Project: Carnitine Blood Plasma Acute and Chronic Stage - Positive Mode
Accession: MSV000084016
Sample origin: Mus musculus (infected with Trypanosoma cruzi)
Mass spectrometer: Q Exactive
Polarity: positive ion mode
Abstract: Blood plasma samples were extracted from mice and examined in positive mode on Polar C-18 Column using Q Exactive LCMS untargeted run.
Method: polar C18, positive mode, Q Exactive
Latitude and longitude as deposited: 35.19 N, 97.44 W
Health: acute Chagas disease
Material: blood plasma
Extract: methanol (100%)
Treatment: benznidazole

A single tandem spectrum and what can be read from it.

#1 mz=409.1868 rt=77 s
188.0706 (100, C11H10NO2+), 146.0601 (59, C9H8NO+), 205.0972 (51, C11H13N2O2+), 118.0653 (13, C8H8N+), 144.0809 (11, C10H10N+), 132.0807 (5, C9H10N+), 159.0921 (5, C10H11N2+), 130.0651 (3), 170.0603 (2)
ID: Composition C22H25N4O4+; not identified further. Likely class: Indoles and derivatives. Confidence 0.99.
